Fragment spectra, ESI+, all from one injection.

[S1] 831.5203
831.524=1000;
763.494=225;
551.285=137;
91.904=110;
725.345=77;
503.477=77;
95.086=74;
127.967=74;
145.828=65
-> No annotation. Eluted at 8.7 min.

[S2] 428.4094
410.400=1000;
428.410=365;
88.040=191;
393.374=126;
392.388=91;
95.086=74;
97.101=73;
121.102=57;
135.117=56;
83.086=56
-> C26H54NO3+; most likely C26H53NO3 as [M+H]+. No structure assigned. Estimated probability 0.91. Eluted at 9.3 min.
Fragment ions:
- 83.086 = C6H11+
- 88.040 = C3H6NO2+
- 95.086 = C7H11+
- 97.101 = C7H13+
- 121.102 = C9H13+
- 135.117 = C10H15+
- 392.388 = C26H50NO+ loss of 2 H2O
- 393.374 = C26H49O2+ loss of H2O + NH3
- 410.400 = C26H52NO2+ loss of H2O
- 428.410 = C26H54NO3+ precursor

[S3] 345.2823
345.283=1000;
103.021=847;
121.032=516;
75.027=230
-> C20H41O2S+; most likely C20H40O2S as [M+H]+. No structure assigned. Estimated probability 0.96. Eluted at 8.8 min.
Chance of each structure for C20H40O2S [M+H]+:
- CCCCCCCCCCCCCCCCOC(=O)CCSC (in silico): 0.15
- none of these: 0.85
Fragment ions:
- 75.027 = C3H7S+
- 103.021 = C4H7OS+
- 121.032 = C4H9O2S+
- 345.283 = C20H41O2S+ precursor

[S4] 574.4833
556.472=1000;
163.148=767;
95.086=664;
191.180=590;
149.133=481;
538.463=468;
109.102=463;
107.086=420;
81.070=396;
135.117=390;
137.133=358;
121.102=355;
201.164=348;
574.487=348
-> C36H64NO4+; most likely C36H63NO4 as [M+H]+. No structure assigned. Class: Prenol lipids. Estimated probability 0.99. Eluted at 9.9 min.
Fragment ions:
- 81.070 = C6H9+
- 95.086 = C7H11+
- 107.086 = C8H11+
- 109.102 = C8H13+
- 121.102 = C9H13+
- 135.117 = C10H15+
- 137.133 = C10H17+
- 149.133 = C11H17+
- 163.148 = C12H19+
- 191.180 = C14H23+
- 201.164 = C15H21+
- 538.463 = C36H60NO2+ loss of 2 H2O
- 556.472 = C36H62NO3+ loss of H2O
- 574.487 = C36H64NO4+ precursor

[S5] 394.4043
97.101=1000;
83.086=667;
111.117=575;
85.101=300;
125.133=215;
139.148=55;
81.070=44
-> Ion formula C26H52NO+; adduct and structure open. Estimated probability 0.98. Eluted at 8.9 min.
Fragment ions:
- 81.070 = C6H9+
- 83.086 = C6H11+
- 85.101 = C6H13+
- 97.101 = C7H13+
- 111.117 = C8H15+
- 125.133 = C9H17+
- 139.148 = C10H19+

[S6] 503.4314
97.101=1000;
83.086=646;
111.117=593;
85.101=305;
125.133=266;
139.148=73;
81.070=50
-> Ion formula C29H59O6+; adduct and structure open. This ion alone may not settle the call. Estimated probability 0.95. Eluted at 8.9 min.
Fragment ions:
- 81.070 = C6H9+
- 83.086 = C6H11+
- 85.101 = C6H13+
- 97.101 = C7H13+
- 111.117 = C8H15+
- 125.133 = C9H17+
- 139.148 = C10H19+

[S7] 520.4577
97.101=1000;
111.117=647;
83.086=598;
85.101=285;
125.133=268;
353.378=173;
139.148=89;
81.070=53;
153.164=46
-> C29H62NO6+; most likely C29H58O6 as [M+NH4]+. No structure assigned. Estimated probability 0.94. Eluted at 8.9 min.
Fragment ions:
- 81.070 = C6H9+
- 83.086 = C6H11+
- 85.101 = C6H13+
- 97.101 = C7H13+
- 111.117 = C8H15+
- 125.133 = C9H17+
- 139.148 = C10H19+
- 153.164 = C11H21+
- 353.378 = C24H49O+ loss of C5H13NO5

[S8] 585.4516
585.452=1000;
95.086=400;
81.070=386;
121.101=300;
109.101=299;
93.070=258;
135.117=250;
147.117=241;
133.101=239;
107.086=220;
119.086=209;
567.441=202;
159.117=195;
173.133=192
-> Ion formula C37H61O5+; adduct and structure open. Estimated probability 0.96. Eluted at 9.1 min.
Fragment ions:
- 81.070 = C6H9+
- 93.070 = C7H9+
- 95.086 = C7H11+
- 107.086 = C8H11+
- 109.101 = C8H13+
- 119.086 = C9H11+
- 121.101 = C9H13+
- 133.101 = C10H13+
- 135.117 = C10H15+
- 147.117 = C11H15+
- 159.117 = C12H15+
- 173.133 = C13H17+
- 567.441 = C37H59O4+ loss of H2O
- 585.452 = C37H61O5+ precursor

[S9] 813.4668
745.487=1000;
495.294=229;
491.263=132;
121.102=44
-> No annotation. Eluted at 9.5 min.

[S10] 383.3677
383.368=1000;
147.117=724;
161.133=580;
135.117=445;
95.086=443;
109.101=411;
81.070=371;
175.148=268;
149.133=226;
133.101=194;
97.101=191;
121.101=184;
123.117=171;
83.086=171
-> Ion formula C28H47+; adduct and structure open. Class: Steroids and steroid derivatives. Estimated probability 1.00. Eluted at 8.2 min.
Chance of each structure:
- Campesterol, CC(C)C(C)CCC(C)C1CCC2C3CC=C4CC(O)CCC4(C)C3CCC12C as [M+H-H2O]+: 0.26
- 6alpha-hydroxycampestanol, CC(C)C(C)CCC(C)C1CCC2C3CC(O)C4CC(O)CCC4(C)C3CCC12C as [M+H-2H2O]+: 0.04
- none of these: 0.70
Fragment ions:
- 81.070 = C6H9+
- 83.086 = C6H11+
- 95.086 = C7H11+
- 97.101 = C7H13+
- 109.101 = C8H13+
- 121.101 = C9H13+
- 123.117 = C9H15+
- 133.101 = C10H13+
- 135.117 = C10H15+
- 147.117 = C11H15+
- 149.133 = C11H17+
- 161.133 = C12H17+
- 175.148 = C13H19+
- 383.368 = C28H47+ precursor

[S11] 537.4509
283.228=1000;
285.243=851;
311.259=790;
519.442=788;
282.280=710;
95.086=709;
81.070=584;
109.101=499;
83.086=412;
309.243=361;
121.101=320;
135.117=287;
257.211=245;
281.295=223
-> Ion formula C33H61O5+; adduct and structure open. Class: Glycerolipids. Estimated probability 0.95. Eluted at 9.8 min.
Fragment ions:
- 81.070 = C6H9+
- 83.086 = C6H11+
- 95.086 = C7H11+
- 109.101 = C8H13+
- 121.101 = C9H13+
- 135.117 = C10H15+
- 257.211 = C15H29O3+
- 283.228 = C17H31O3+
- 285.243 = C17H33O3+
- 309.243 = C19H33O3+
- 311.259 = C19H35O3+
- 519.442 = C33H59O4+ loss of H2O

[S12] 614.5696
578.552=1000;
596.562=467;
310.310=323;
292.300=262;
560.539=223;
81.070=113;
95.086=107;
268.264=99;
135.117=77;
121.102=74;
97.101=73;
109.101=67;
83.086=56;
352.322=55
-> C37H76NO5+; most likely C37H75NO5 as [M+H]+. No structure assigned. Estimated probability 0.93. Eluted at 9.5 min.
Fragment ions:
- 81.070 = C6H9+
- 83.086 = C6H11+
- 95.086 = C7H11+
- 97.101 = C7H13+
- 109.101 = C8H13+
- 121.102 = C9H13+
- 135.117 = C10H15+
- 268.264 = C17H34NO+
- 292.300 = C20H38N+
- 310.310 = C20H40NO+
- 560.539 = C37H70NO2+ loss of 3 H2O
- 578.552 = C37H72NO3+ loss of 2 H2O
- 596.562 = C37H74NO4+ loss of H2O

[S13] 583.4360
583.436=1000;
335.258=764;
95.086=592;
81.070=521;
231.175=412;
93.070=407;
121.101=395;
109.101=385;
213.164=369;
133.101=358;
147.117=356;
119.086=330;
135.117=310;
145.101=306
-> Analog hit: DG 36:6 | [M+H]+ | delta -30.0470 | -C2H6. Formula C37H58O5, [M+H]+. Treat the relationship as a lead only. Eluted at 8.8 min.
Fragment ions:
- 81.070 = C6H9+
- 93.070 = C7H9+
- 95.086 = C7H11+
- 109.101 = C8H13+
- 119.086 = C9H11+
- 121.101 = C9H13+
- 133.101 = C10H13+
- 135.117 = C10H15+
- 145.101 = C11H13+
- 147.117 = C11H15+
- 231.175 = C16H23O+
- 335.258 = C21H35O3+
- 583.436 = C37H59O5+ precursor

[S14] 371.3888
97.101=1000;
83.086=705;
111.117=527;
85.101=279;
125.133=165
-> C24H51O2+; most likely C24H50O2 as [M+H]+. No structure assigned. Class: Fatty Acyls. Estimated probability 0.93. Eluted at 8.9 min.
Chance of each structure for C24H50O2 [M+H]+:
- tetracosane-1,14-diol, CCCCCCCCCCC(O)CCCCCCCCCCCCCO: 0.12
- tetracosane-1,15-diol, CCCCCCCCCC(O)CCCCCCCCCCCCCCO: 0.09
- tetracosane-1,12-diol, CCCCCCCCCCCCC(O)CCCCCCCCCCCO: 0.08
- 1,24-Tetracosanediol, OCCCCCCCCCCCCCCCCCCCCCCCCO: 0.05
- CCCCCCCCCCCC(O)CCCCCCCCCCCCO (in silico): 0.04
- none of these: 0.62
Fragment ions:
- 83.086 = C6H11+
- 85.101 = C6H13+
- 97.101 = C7H13+
- 111.117 = C8H15+
- 125.133 = C9H17+

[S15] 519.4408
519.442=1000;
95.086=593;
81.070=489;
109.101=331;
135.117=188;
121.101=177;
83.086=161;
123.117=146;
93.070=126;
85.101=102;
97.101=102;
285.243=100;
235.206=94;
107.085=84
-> Ion formula C33H59O4+; adduct and structure open. Class: Glycerolipids. Estimated probability 0.99. Co-elutes with S11, which gives this ion as a fragment: possibly formed in the source. Eluted at 9.9 min.
Fragment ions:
- 81.070 = C6H9+
- 83.086 = C6H11+
- 85.101 = C6H13+
- 93.070 = C7H9+
- 95.086 = C7H11+
- 97.101 = C7H13+
- 107.085 = C8H11+
- 109.101 = C8H13+
- 121.101 = C9H13+
- 123.117 = C9H15+
- 135.117 = C10H15+
- 235.206 = C16H27O+
- 285.243 = C17H33O3+
- 519.442 = C33H59O4+ precursor

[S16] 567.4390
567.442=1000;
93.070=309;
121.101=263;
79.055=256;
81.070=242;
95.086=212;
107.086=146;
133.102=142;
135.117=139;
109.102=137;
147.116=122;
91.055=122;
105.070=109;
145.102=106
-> Ion formula C37H59O4+; adduct and structure open. Estimated probability 0.99. Eluted at 9.1 min.
Fragment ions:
- 79.055 = C6H7+
- 81.070 = C6H9+
- 91.055 = C7H7+
- 93.070 = C7H9+
- 95.086 = C7H11+
- 105.070 = C8H9+
- 107.086 = C8H11+
- 109.102 = C8H13+
- 121.101 = C9H13+
- 133.102 = C10H13+
- 135.117 = C10H15+
- 145.102 = C11H13+
- 147.116 = C11H15+
- 567.442 = C37H59O4+ precursor

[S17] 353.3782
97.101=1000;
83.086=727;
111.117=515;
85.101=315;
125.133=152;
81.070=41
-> Ion formula C24H49O+; adduct and structure open. Class: Fatty Acyls. Estimated probability 0.97. Eluted at 8.9 min.
Fragment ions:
- 81.070 = C6H9+
- 83.086 = C6H11+
- 85.101 = C6H13+
- 97.101 = C7H13+
- 111.117 = C8H15+
- 125.133 = C9H17+

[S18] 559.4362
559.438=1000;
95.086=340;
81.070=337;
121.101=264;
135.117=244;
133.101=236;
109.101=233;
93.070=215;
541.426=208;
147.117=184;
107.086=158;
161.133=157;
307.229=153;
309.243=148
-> Ion formula C35H59O5+; adduct and structure open. Estimated probability 0.95. Eluted at 8.9 min.
Fragment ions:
- 81.070 = C6H9+
- 93.070 = C7H9+
- 95.086 = C7H11+
- 107.086 = C8H11+
- 109.101 = C8H13+
- 121.101 = C9H13+
- 133.101 = C10H13+
- 135.117 = C10H15+
- 147.117 = C11H15+
- 161.133 = C12H17+
- 309.243 = C19H33O3+
- 541.426 = C35H57O4+ loss of H2O
- 559.438 = C35H59O5+ precursor

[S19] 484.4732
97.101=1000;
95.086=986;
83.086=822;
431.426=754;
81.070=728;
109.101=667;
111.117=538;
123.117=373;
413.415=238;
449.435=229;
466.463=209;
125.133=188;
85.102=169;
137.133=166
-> Ion formula C30H62NO3+; adduct and structure open. Class: Fatty Acyls. Estimated probability 0.99. Eluted at 9.2 min.
Fragment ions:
- 81.070 = C6H9+
- 83.086 = C6H11+
- 85.102 = C6H13+
- 95.086 = C7H11+
- 97.101 = C7H13+
- 109.101 = C8H13+
- 111.117 = C8H15+
- 123.117 = C9H15+
- 125.133 = C9H17+
- 137.133 = C10H17+
- 413.415 = C30H53+ loss of H9NO3
- 431.426 = C30H55O+ loss of 2 H2O + NH3
- 449.435 = C30H57O2+ loss of H2O + NH3
- 466.463 = C30H60NO2+ loss of H2O

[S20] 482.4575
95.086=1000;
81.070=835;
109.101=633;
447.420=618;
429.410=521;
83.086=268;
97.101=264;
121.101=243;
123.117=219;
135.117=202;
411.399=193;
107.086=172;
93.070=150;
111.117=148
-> C30H60NO3+; most likely C30H56O3 as [M+NH4]+. No structure assigned. Estimated probability 0.93. Eluted at 8.5 min.
Fragment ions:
- 81.070 = C6H9+
- 83.086 = C6H11+
- 93.070 = C7H9+
- 95.086 = C7H11+
- 97.101 = C7H13+
- 107.086 = C8H11+
- 109.101 = C8H13+
- 111.117 = C8H15+
- 121.101 = C9H13+
- 123.117 = C9H15+
- 135.117 = C10H15+
- 411.399 = C30H51+ loss of H9NO3
- 429.410 = C30H53O+ loss of 2 H2O + NH3
- 447.420 = C30H55O2+ loss of H2O + NH3

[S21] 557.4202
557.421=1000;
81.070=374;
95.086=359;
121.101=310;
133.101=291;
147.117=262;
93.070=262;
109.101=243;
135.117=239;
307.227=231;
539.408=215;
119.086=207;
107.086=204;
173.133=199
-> Ion formula C35H57O5+; adduct and structure open. Estimated probability 0.98. Eluted at 8.3 min.
Fragment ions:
- 81.070 = C6H9+
- 93.070 = C7H9+
- 95.086 = C7H11+
- 107.086 = C8H11+
- 109.101 = C8H13+
- 119.086 = C9H11+
- 121.101 = C9H13+
- 133.101 = C10H13+
- 135.117 = C10H15+
- 147.117 = C11H15+
- 173.133 = C13H17+
- 307.227 = C19H31O3+
- 539.408 = C35H55O4+ loss of H2O
- 557.421 = C35H57O5+ precursor

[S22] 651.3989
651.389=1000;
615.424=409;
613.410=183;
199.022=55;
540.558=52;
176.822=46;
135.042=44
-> No annotation. Eluted at 8.0 min.

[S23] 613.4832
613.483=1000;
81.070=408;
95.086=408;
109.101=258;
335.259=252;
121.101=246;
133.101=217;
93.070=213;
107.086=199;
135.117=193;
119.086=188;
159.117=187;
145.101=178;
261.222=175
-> C39H65O5+; most likely C39H64O5 as [M+H]+. No structure assigned. Class: Glycerolipids. Estimated probability 0.97. Eluted at 9.8 min.
Fragment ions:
- 81.070 = C6H9+
- 93.070 = C7H9+
- 95.086 = C7H11+
- 107.086 = C8H11+
- 109.101 = C8H13+
- 119.086 = C9H11+
- 121.101 = C9H13+
- 133.101 = C10H13+
- 135.117 = C10H15+
- 145.101 = C11H13+
- 159.117 = C12H15+
- 261.222 = C18H29O+
- 335.259 = C21H35O3+
- 613.483 = C39H65O5+ precursor

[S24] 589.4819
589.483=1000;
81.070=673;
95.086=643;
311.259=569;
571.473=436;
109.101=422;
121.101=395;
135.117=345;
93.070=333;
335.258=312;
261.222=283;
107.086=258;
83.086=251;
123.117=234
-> Ion formula C37H65O5+; adduct and structure open. Class: Glycerolipids. Estimated probability 1.00. Eluted at 10.1 min.
Fragment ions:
- 81.070 = C6H9+
- 83.086 = C6H11+
- 93.070 = C7H9+
- 95.086 = C7H11+
- 107.086 = C8H11+
- 109.101 = C8H13+
- 121.101 = C9H13+
- 123.117 = C9H15+
- 135.117 = C10H15+
- 261.222 = C18H29O+
- 311.259 = C19H35O3+
- 335.258 = C21H35O3+
- 571.473 = C37H63O4+ loss of H2O
- 589.483 = C37H65O5+ precursor

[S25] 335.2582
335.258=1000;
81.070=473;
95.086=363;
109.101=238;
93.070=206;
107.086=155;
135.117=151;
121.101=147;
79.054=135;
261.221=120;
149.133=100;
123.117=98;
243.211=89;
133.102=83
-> Ion formula C21H35O3+; adduct and structure open. Estimated probability 1.00. Eluted at 10.0 min.
Fragment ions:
- 79.054 = C6H7+
- 81.070 = C6H9+
- 93.070 = C7H9+
- 95.086 = C7H11+
- 107.086 = C8H11+
- 109.101 = C8H13+
- 121.101 = C9H13+
- 123.117 = C9H15+
- 133.102 = C10H13+
- 135.117 = C10H15+
- 149.133 = C11H17+ loss of C10H18O3
- 243.211 = C18H27+ loss of C3H8O3
- 261.221 = C18H29O+ loss of C3H6O2
- 335.258 = C21H35O3+ precursor

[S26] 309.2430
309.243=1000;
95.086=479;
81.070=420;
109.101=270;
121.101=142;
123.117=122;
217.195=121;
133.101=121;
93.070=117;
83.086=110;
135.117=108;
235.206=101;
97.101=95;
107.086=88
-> Ion formula C19H33O3+; adduct and structure open. Estimated probability 1.00. Eluted at 9.9 min.
Fragment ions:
- 81.070 = C6H9+
- 83.086 = C6H11+
- 93.070 = C7H9+
- 95.086 = C7H11+
- 97.101 = C7H13+
- 107.086 = C8H11+
- 109.101 = C8H13+
- 121.101 = C9H13+ loss of C10H20O3
- 123.117 = C9H15+ loss of C10H18O3
- 133.101 = C10H13+ loss of C9H20O3
- 135.117 = C10H15+ loss of C9H18O3
- 217.195 = C16H25+ loss of C3H8O3
- 235.206 = C16H27O+ loss of C3H6O2
- 309.243 = C19H33O3+ precursor

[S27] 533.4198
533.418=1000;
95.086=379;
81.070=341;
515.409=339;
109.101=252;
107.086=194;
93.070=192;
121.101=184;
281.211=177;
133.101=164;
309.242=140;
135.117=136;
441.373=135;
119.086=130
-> The ion is best explained as C33H57O5+. Eluted at 8.5 min.
Fragment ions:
- 81.070 = C6H9+
- 93.070 = C7H9+
- 95.086 = C7H11+
- 107.086 = C8H11+
- 109.101 = C8H13+
- 119.086 = C9H11+
- 121.101 = C9H13+
- 133.101 = C10H13+
- 135.117 = C10H15+
- 281.211 = C17H29O3+
- 309.242 = C19H33O3+
- 441.373 = C30H49O2+ loss of C3H8O3
- 515.409 = C33H55O4+ loss of H2O
- 533.418 = C33H57O5+ precursor

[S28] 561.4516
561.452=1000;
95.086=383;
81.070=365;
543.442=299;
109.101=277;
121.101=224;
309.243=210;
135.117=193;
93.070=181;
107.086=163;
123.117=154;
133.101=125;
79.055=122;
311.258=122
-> Ion formula C35H61O5+; adduct and structure open. Class: Glycerolipids. Estimated probability 0.99. Eluted at 9.4 min.
Fragment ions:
- 79.055 = C6H7+
- 81.070 = C6H9+
- 93.070 = C7H9+
- 95.086 = C7H11+
- 107.086 = C8H11+
- 109.101 = C8H13+
- 121.101 = C9H13+
- 123.117 = C9H15+
- 133.101 = C10H13+
- 135.117 = C10H15+
- 309.243 = C19H33O3+
- 311.258 = C19H35O3+
- 543.442 = C35H59O4+ loss of H2O
- 561.452 = C35H61O5+ precursor

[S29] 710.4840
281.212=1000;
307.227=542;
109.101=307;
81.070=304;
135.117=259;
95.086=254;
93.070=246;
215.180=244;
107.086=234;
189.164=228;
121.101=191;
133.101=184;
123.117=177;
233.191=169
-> Level 3: MGDG 14:2_16:3 | C39H64O10 | [M+NH4]+. Chain lengths come from the fragments; sn-positions and double-bond positions are open. Eluted at 8.1 min.
Fragment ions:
- 81.070 = C6H9+
- 93.070 = C7H9+
- 95.086 = C7H11+
- 107.086 = C8H11+
- 109.101 = C8H13+
- 121.101 = C9H13+
- 123.117 = C9H15+
- 133.101 = C10H13+
- 135.117 = C10H15+
- 189.164 = C14H21+
- 215.180 = C16H23+
- 233.191 = C16H25O+
- 281.212 = C17H29O3+
- 307.227 = C19H31O3+

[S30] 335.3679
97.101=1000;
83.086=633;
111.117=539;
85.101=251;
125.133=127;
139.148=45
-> Ion formula probably C24H47+. Estimated probability 0.89. Eluted at 9.0 min.
Fragment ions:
- 83.086 = C6H11+
- 85.101 = C6H13+
- 97.101 = C7H13+
- 111.117 = C8H15+
- 125.133 = C9H17+
- 139.148 = C10H19+ loss of C14H28

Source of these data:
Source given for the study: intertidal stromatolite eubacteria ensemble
Mass spectrometer: Q Exactive
Preparation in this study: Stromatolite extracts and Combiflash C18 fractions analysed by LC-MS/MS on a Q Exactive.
This injection: setting: intertidal pool
Title: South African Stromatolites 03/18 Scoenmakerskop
